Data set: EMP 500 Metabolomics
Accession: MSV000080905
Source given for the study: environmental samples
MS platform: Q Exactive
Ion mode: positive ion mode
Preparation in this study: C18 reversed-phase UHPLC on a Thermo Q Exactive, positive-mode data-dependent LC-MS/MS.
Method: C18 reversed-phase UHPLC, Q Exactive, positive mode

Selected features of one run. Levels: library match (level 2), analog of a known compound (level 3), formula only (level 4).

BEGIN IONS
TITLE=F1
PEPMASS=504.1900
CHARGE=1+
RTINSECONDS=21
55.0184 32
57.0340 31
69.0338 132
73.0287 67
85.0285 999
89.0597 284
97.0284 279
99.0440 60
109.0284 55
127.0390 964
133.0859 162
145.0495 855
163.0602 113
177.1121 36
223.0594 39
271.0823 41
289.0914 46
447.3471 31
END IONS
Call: C18H34NO15+; most likely C18H30O15 as [M+NH4]+. No structure assigned. Class: Organooxygen compounds. (p = 0.98).
Peak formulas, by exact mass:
69.0338 C4H5O+
73.0287 C3H5O2+
85.0285 C4H5O2+
89.0597 C4H9O2+
97.0284 C5H5O2+
99.0440 C5H7O2+
109.0284 C6H5O2+
127.0390 C6H7O3+
145.0495 C6H9O4+
163.0602 C6H11O5+
271.0823 C12H15O7+

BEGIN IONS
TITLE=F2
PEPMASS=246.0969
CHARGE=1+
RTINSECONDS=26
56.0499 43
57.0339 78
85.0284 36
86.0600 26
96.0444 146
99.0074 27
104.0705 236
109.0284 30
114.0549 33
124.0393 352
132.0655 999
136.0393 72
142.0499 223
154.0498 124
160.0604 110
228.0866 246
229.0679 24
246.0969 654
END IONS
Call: Composition C10H16NO6+; not identified further. (p = 0.99).
Peak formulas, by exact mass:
56.0499 C3H6N+
57.0339 C3H5O+
96.0444 C5H6NO+
104.0705 C4H10NO2+
124.0393 C6H6NO2+
132.0655 C5H10NO3+
136.0393 C7H6NO2+
142.0499 C6H8NO3+
154.0498 C7H8NO3+ (C3H8O3 lost)
160.0604 C6H10NO4+ (C4H6O2 lost)
228.0866 C10H14NO5+ (H2O lost)
246.0969 precursor

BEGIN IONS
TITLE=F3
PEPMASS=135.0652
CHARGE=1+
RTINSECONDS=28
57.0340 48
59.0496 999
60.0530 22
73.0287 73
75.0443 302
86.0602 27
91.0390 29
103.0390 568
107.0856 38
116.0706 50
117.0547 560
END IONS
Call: C5H11O4+; most likely C5H10O4 as [M+H]+. No structure assigned. (p = 0.99).
Peak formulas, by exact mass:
57.0340 C3H5O+ (C2H6O3 lost)
59.0496 C3H7O+ (C2H4O3 lost)
73.0287 C3H5O2+ (C2H6O2 lost)
75.0443 C3H7O2+ (C2H4O2 lost)
103.0390 C4H7O3+ (CH4O lost)
117.0547 C5H9O3+ (H2O lost)

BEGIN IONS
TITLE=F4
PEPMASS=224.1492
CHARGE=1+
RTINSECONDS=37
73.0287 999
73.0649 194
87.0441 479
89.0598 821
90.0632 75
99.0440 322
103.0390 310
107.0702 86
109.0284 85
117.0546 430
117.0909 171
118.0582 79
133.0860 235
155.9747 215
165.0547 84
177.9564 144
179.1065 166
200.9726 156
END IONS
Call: C9H22NO5+; most likely C9H18O5 as [M+NH4]+. No structure assigned. (p = 0.98).
Peak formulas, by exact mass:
73.0287 C3H5O2+
73.0649 C4H9O+
87.0441 C4H7O2+
89.0598 C4H9O2+
99.0440 C5H7O2+
103.0390 C4H7O3+
107.0702 C4H11O3+
109.0284 C6H5O2+
117.0546 C5H9O3+
117.0909 C6H13O2+

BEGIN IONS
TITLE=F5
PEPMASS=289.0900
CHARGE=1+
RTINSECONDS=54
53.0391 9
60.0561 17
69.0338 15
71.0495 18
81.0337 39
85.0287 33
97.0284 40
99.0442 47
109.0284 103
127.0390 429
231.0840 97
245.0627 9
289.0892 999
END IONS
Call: Level 3: C12H16O8 | [M+H]+ | 2-methyl-3-[(2S,3R,4S,5S,6R)-3,4,5-trihydroxy-6-(hydroxymethyl)oxan-2-yl]oxypyran-4-one or isomer | OC1C(O)C(CO)OC(Oc2c(C)occc2=O)C1O.
Peak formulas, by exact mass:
53.0391 C4H5+
69.0338 C4H5O+
81.0337 C5H5O+
85.0287 C4H5O2+
97.0284 C5H5O2+
109.0284 C6H5O2+
127.0390 C6H7O3+
289.0892 precursor

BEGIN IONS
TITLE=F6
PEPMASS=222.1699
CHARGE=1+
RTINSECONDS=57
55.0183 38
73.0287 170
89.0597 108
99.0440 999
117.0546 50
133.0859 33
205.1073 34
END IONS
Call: Composition C10H24NO4+; not identified further. (p = 0.99).
Peak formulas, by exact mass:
73.0287 C3H5O2+
89.0597 C4H9O2+
99.0440 C5H7O2+
117.0546 C5H9O3+

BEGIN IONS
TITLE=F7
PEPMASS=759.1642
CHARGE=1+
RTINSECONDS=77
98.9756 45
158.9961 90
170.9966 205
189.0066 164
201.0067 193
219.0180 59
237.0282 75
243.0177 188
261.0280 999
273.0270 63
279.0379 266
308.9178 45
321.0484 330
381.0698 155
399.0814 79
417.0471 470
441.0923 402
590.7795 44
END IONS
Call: No confident match or formula.

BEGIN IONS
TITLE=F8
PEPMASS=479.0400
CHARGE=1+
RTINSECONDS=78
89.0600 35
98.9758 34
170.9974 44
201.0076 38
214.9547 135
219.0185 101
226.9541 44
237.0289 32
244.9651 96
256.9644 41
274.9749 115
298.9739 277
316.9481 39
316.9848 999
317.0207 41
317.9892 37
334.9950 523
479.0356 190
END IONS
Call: Not annotated.

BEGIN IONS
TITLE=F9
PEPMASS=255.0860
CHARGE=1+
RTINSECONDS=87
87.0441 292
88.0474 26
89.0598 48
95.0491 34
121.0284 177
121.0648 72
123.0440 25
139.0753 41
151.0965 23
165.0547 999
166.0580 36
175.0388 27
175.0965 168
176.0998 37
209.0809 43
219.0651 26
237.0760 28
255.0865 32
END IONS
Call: C12H15O6+; most likely C12H14O6 as [M+H]+. No structure assigned. (p = 0.99).
Peak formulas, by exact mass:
87.0441 C4H7O2+
89.0598 C4H9O2+
121.0284 C7H5O2+
121.0648 C8H9O+
139.0753 C8H11O2+
165.0547 C9H9O3+ (C3H6O3 lost)
209.0809 C11H13O4+ (CH2O2 lost)
255.0865 precursor

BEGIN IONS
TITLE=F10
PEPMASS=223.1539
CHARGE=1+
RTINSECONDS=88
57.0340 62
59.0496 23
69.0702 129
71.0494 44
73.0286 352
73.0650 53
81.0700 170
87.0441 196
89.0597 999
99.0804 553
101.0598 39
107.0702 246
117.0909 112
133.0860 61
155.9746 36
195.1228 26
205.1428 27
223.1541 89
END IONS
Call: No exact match. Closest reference: 2,2'-(Oxydimethanediyl)bis(2-ethylpropane-1,3-diol), CCC(CO)(CO)COCC(CC)(CO)CO ([M+H]+ 251.1853), shifted by -28.0313 (-C2H4). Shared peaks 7, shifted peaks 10. Ion C10H23O5+, neutral C10H22O5. The scaffold is a hypothesis.
Peak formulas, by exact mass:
57.0340 C3H5O+
59.0496 C3H7O+
69.0702 C5H9+
71.0494 C4H7O+
73.0650 C4H9O+
81.0700 C6H9+
87.0441 C4H7O2+
89.0597 C4H9O2+
99.0804 C6H11O+
101.0598 C5H9O2+
107.0702 C4H11O3+
117.0909 C6H13O2+
205.1428 C10H21O4+ (H2O lost)
223.1541 precursor

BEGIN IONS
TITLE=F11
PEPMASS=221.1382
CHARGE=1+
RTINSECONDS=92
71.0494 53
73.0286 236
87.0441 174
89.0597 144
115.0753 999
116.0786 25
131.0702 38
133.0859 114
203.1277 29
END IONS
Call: C10H21O5+; most likely C10H20O5 as [M+H]+. No structure assigned. (p = 0.90).
Structure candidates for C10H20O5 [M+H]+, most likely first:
4-[2-[2-(2-hydroxyethoxy)ethoxy]ethoxy]butan-2-one, CC(=O)CCOCCOCCOCCO, p=0.46
2-[2-[2-(2-ethenoxyethoxy)ethoxy]ethoxy]ethanol, C=COCCOCCOCCOCCO, p=0.09
none of these, p=0.45
Peak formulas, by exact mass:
71.0494 C4H7O+
73.0286 C3H5O2+
87.0441 C4H7O2+
89.0597 C4H9O2+
115.0753 C6H11O2+

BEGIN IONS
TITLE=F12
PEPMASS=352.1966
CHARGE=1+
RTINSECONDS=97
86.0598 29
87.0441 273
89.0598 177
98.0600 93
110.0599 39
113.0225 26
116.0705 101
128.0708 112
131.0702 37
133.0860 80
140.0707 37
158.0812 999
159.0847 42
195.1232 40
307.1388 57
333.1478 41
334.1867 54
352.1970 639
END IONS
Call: Composition C15H30NO8+; not identified further. (p = 0.95).
Peak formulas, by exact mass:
87.0441 C4H7O2+
89.0598 C4H9O2+
98.0600 C5H8NO+
116.0705 C5H10NO2+
128.0708 C6H10NO2+
158.0812 C7H12NO3+
195.1232 C8H19O5+
307.1388 C13H23O8+ (C2H7N lost)
334.1867 C15H28NO7+ (H2O lost)
352.1970 precursor

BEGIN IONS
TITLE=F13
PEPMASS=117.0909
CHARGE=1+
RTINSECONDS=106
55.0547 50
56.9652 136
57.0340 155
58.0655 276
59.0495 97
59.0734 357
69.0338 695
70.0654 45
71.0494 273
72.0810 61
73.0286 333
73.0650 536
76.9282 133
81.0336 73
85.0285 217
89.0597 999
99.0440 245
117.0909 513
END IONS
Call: Composition C6H13O2+; not identified further. May be an in-source fragment. (p = 1.00).
Peak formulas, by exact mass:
55.0547 C4H7+ (C2H6O2 lost)
57.0340 C3H5O+ (C3H8O lost)
59.0495 C3H7O+ (C3H6O lost)
69.0338 C4H5O+ (C2H8O lost)
71.0494 C4H7O+ (C2H6O lost)
73.0286 C3H5O2+ (C3H8 lost)
73.0650 C4H9O+ (C2H4O lost)
89.0597 C4H9O2+ (C2H4 lost)
117.0909 precursor

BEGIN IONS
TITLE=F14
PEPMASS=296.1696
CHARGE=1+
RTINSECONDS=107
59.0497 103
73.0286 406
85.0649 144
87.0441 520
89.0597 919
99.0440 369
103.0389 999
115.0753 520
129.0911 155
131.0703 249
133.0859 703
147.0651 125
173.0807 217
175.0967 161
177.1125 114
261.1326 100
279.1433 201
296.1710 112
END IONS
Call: Composition C12H26NO7+; not identified further. (p = 0.98).
Peak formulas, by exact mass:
59.0497 C3H7O+
73.0286 C3H5O2+
85.0649 C5H9O+
87.0441 C4H7O2+
89.0597 C4H9O2+
99.0440 C5H7O2+
103.0389 C4H7O3+
115.0753 C6H11O2+
129.0911 C7H13O2+
131.0703 C6H11O3+
147.0651 C6H11O4+
175.0967 C8H15O4+
177.1125 C8H17O4+
261.1326 C12H21O6+ (H2O + NH3 lost)
279.1433 C12H23O7+ (NH3 lost)
296.1710 precursor

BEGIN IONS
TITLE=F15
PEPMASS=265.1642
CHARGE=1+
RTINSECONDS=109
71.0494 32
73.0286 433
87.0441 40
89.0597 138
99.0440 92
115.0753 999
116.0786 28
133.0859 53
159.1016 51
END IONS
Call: Composition C12H25O6+; not identified further. (p = 1.00).
Peak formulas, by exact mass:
73.0286 C3H5O2+
87.0441 C4H7O2+
89.0597 C4H9O2+
99.0440 C5H7O2+
115.0753 C6H11O2+
159.1016 C8H15O3+

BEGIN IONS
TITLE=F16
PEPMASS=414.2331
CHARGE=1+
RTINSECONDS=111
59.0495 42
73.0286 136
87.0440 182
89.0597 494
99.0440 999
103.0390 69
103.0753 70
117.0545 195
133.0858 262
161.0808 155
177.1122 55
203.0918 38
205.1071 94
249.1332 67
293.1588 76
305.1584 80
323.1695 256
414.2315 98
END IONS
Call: C17H36NO10+; most likely C17H32O10 as [M+NH4]+. No structure assigned. (p = 0.97).
Peak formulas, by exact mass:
59.0495 C3H7O+
73.0286 C3H5O2+
87.0440 C4H7O2+
89.0597 C4H9O2+
99.0440 C5H7O2+
103.0390 C4H7O3+
103.0753 C5H11O2+
117.0545 C5H9O3+
161.0808 C7H13O4+
177.1122 C8H17O4+
205.1071 C9H17O5+
249.1332 C11H21O6+
293.1588 C13H25O7+
305.1584 C14H25O7+
323.1695 C14H27O8+ (C3H9NO2 lost)
414.2315 precursor

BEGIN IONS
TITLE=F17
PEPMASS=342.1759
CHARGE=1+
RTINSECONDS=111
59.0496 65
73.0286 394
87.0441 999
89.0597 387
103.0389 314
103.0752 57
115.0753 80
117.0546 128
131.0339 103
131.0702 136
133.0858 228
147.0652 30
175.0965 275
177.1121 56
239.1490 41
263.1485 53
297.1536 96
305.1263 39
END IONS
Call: Tentative composition C13H28NO9+. (p = 0.55).
Peak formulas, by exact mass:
59.0496 C3H7O+
73.0286 C3H5O2+
87.0441 C4H7O2+
89.0597 C4H9O2+
103.0389 C4H7O3+
103.0752 C5H11O2+
115.0753 C6H11O2+
117.0546 C5H9O3+
131.0339 C5H7O4+
131.0702 C6H11O3+
175.0965 C8H15O4+
177.1121 C8H17O4+
239.1490 C10H23O6+
263.1485 C12H23O6+ (CH5NO3 lost)
297.1536 C12H25O8+ (CH3NO lost)

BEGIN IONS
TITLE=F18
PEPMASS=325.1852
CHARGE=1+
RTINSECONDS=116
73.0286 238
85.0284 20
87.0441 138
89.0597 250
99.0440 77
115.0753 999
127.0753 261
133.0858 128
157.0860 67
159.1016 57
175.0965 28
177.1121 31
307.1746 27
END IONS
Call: C14H29O8+; most likely C14H28O8 as [M+H]+. No structure assigned. (p = 0.91).
Structure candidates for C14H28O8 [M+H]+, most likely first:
formylmethyl hexaethylene glycol, O=CCOCCOCCOCCOCCOCCOCCO, p=0.19
1,4,7,10,13,16-hexaoxacycloicosane-18,19-diol, OC1COCCOCCOCCOCCOCCOCC1O, p=0.06
OCC1OCCOCCOCCOCCOCCOC1CO, p=0.05
1,4,7,11,14,17-hexaoxacycloicosane-9,19-diol, OC1COCCOCCOCC(O)COCCOCCOC1, p=0.03
OC1COCCOCCOCCOCCOCCOCCO1 (in silico), p=0.03
none of these, p=0.64
Peak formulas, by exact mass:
73.0286 C3H5O2+
87.0441 C4H7O2+
89.0597 C4H9O2+
99.0440 C5H7O2+
115.0753 C6H11O2+
127.0753 C7H11O2+
157.0860 C8H13O3+
159.1016 C8H15O3+

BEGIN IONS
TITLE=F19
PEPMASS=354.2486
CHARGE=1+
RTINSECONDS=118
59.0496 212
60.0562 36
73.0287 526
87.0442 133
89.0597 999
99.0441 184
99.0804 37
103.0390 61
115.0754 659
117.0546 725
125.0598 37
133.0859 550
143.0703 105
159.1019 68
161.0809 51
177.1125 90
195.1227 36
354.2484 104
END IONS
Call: C16H36NO7+; most likely C16H32O7 as [M+NH4]+. No structure assigned. (p = 0.94).
Peak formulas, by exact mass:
59.0496 C3H7O+
73.0287 C3H5O2+
87.0442 C4H7O2+
89.0597 C4H9O2+
99.0441 C5H7O2+
103.0390 C4H7O3+
115.0754 C6H11O2+
117.0546 C5H9O3+
143.0703 C7H11O3+
159.1019 C8H15O3+
161.0809 C7H13O4+
177.1125 C8H17O4+
354.2484 precursor

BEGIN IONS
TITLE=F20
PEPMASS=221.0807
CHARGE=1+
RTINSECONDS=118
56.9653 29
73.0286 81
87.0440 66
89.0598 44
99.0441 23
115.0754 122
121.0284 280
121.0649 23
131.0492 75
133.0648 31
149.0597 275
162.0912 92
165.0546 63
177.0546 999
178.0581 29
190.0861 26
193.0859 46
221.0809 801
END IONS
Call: Composition C12H13O4+; not identified further. (p = 1.00).
Peak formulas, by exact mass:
73.0286 C3H5O2+
87.0440 C4H7O2+
89.0598 C4H9O2+
121.0284 C7H5O2+
131.0492 C9H7O+ (C3H6O3 lost)
149.0597 C9H9O2+ (C3H4O2 lost)
165.0546 C9H9O3+ (C3H4O lost)
177.0546 C10H9O3+ (C2H4O lost)
193.0859 C11H13O3+ (CO lost)
221.0809 precursor

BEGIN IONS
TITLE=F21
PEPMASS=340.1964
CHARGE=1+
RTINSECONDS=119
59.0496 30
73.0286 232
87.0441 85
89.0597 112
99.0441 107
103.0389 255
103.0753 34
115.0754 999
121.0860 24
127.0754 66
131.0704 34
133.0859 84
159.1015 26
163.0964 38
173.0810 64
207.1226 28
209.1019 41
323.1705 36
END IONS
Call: C14H30NO8+; most likely C14H26O8 as [M+NH4]+. No structure assigned. (p = 0.99).
Structure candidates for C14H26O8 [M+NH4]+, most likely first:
C=COCCOCCOCCOCCOCCOCC(=O)O, p=0.07
1,4,7,10,13,16,19-heptaoxacyclohenicosan-2-one, O=C1COCCOCCOCCOCCOCCOCCO1, p=0.03
none of these, p=0.90
Peak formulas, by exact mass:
73.0286 C3H5O2+
87.0441 C4H7O2+
89.0597 C4H9O2+
99.0441 C5H7O2+
103.0389 C4H7O3+
115.0754 C6H11O2+
127.0754 C7H11O2+
173.0810 C8H13O4+
209.1019 C8H17O6+

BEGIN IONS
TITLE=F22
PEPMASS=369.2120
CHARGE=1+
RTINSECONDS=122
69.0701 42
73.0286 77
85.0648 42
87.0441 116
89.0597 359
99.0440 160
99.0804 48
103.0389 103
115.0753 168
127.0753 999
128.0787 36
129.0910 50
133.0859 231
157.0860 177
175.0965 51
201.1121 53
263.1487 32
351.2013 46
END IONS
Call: C16H33O9+; most likely C16H32O9 as [M+H]+. No structure assigned. (p = 0.96).
Peak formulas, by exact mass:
69.0701 C5H9+
73.0286 C3H5O2+
85.0648 C5H9O+
87.0441 C4H7O2+
89.0597 C4H9O2+
99.0440 C5H7O2+
99.0804 C6H11O+
103.0389 C4H7O3+
115.0753 C6H11O2+
127.0753 C7H11O2+
129.0910 C7H13O2+
157.0860 C8H13O3+
175.0965 C8H15O4+
201.1121 C10H17O4+
351.2013 C16H31O8+ (H2O lost)

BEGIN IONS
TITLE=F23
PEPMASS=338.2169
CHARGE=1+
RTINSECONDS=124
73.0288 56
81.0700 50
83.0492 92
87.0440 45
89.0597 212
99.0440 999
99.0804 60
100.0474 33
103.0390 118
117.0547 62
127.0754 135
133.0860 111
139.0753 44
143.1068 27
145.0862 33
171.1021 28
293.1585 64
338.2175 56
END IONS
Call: C15H32NO7+; most likely C15H28O7 as [M+NH4]+. No structure assigned. (p = 0.94).
Structure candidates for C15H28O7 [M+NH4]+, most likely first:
C#CCOCCOCCOCCOCCOCCOCCO, p=0.26
1,4,7,10,13,16-hexaoxacyclohenicosan-17-one, O=C1CCCCOCCOCCOCCOCCOCCO1, p=0.04
none of these, p=0.70
Peak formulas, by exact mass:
73.0288 C3H5O2+
81.0700 C6H9+
83.0492 C5H7O+
87.0440 C4H7O2+
89.0597 C4H9O2+
99.0440 C5H7O2+
99.0804 C6H11O+
103.0390 C4H7O3+
117.0547 C5H9O3+
127.0754 C7H11O2+
139.0753 C8H11O2+
293.1585 C13H25O7+ (C2H7N lost)
338.2175 precursor

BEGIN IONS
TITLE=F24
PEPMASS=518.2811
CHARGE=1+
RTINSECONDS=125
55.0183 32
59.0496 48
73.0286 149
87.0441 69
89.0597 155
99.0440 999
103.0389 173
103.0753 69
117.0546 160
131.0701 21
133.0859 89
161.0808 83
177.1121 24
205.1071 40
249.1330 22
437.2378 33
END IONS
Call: C21H44NO13+; most likely C21H40O13 as [M+NH4]+. No structure assigned. (p = 0.95).
Peak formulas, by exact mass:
59.0496 C3H7O+
73.0286 C3H5O2+
87.0441 C4H7O2+
89.0597 C4H9O2+
99.0440 C5H7O2+
103.0389 C4H7O3+
103.0753 C5H11O2+
117.0546 C5H9O3+
161.0808 C7H13O4+
205.1071 C9H17O5+

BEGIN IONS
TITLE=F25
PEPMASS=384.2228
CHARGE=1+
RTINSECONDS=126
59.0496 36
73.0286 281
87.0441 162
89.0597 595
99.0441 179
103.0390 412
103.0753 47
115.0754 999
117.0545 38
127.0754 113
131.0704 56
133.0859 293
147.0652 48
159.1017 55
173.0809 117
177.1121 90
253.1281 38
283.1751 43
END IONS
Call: C16H34NO9+; most likely C16H30O9 as [M+NH4]+. No structure assigned. (p = 0.98).
Peak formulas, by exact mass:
73.0286 C3H5O2+
87.0441 C4H7O2+
89.0597 C4H9O2+
99.0441 C5H7O2+
103.0390 C4H7O3+
103.0753 C5H11O2+
115.0754 C6H11O2+
127.0754 C7H11O2+
131.0704 C6H11O3+
147.0652 C6H11O4+
159.1017 C8H15O3+
173.0809 C8H13O4+
177.1121 C8H17O4+
283.1751 C12H27O7+

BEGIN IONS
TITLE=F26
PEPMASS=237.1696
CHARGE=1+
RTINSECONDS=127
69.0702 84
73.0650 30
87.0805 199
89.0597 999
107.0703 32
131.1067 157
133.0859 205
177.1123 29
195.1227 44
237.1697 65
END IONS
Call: Composition C11H25O5+; not identified further. (p = 1.00).
Peak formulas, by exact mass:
69.0702 C5H9+
87.0805 C5H11O+
89.0597 C4H9O2+
131.1067 C7H15O2+
195.1227 C8H19O5+ (C3H6 lost)
237.1697 precursor

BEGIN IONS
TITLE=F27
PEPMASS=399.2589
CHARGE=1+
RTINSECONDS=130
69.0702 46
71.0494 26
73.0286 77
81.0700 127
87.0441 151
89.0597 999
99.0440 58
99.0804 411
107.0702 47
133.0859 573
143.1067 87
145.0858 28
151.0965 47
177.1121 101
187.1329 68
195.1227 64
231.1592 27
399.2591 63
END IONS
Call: C18H39O9+; most likely C18H38O9 as [M+H]+. No structure assigned. (p = 0.99).
Structure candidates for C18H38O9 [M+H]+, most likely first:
CCC(CO)(COCCOCCOCCO)COCCOCCOCCO (in silico), p=0.08
CCC(COCCOCCO)(COCCOCCO)COCCOCCO, p=0.05
none of these, p=0.87
Peak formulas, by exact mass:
69.0702 C5H9+
73.0286 C3H5O2+
81.0700 C6H9+
87.0441 C4H7O2+
89.0597 C4H9O2+
99.0440 C5H7O2+
99.0804 C6H11O+
107.0702 C4H11O3+
143.1067 C8H15O2+
151.0965 C6H15O4+
177.1121 C8H17O4+
187.1329 C10H19O3+
195.1227 C8H19O5+
399.2591 precursor

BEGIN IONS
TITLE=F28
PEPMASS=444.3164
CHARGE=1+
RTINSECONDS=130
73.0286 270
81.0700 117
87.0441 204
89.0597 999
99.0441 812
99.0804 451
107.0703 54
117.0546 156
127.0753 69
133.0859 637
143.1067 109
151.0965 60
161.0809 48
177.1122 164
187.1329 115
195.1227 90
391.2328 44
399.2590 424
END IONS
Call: C20H46NO9+; most likely C20H42O9 as [M+NH4]+. No structure assigned. (p = 0.91).
Peak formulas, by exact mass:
73.0286 C3H5O2+
81.0700 C6H9+
87.0441 C4H7O2+
89.0597 C4H9O2+
99.0441 C5H7O2+
99.0804 C6H11O+
107.0703 C4H11O3+
117.0546 C5H9O3+
127.0753 C7H11O2+
143.1067 C8H15O2+
151.0965 C6H15O4+
161.0809 C7H13O4+
177.1122 C8H17O4+
187.1329 C10H19O3+
195.1227 C8H19O5+
399.2590 C18H39O9+ (C2H7N lost)

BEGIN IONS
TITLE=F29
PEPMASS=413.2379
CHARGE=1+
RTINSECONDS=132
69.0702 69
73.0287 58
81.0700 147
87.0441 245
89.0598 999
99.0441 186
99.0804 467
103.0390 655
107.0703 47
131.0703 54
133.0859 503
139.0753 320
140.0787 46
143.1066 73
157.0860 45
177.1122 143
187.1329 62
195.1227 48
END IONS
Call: Composition C18H37O10+; not identified further. (p = 0.98).
Peak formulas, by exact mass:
69.0702 C5H9+
73.0287 C3H5O2+
81.0700 C6H9+
87.0441 C4H7O2+
89.0598 C4H9O2+
99.0441 C5H7O2+
99.0804 C6H11O+
103.0390 C4H7O3+
107.0703 C4H11O3+
131.0703 C6H11O3+
139.0753 C8H11O2+
143.1066 C8H15O2+
157.0860 C8H13O3+
177.1122 C8H17O4+
187.1329 C10H19O3+
195.1227 C8H19O5+
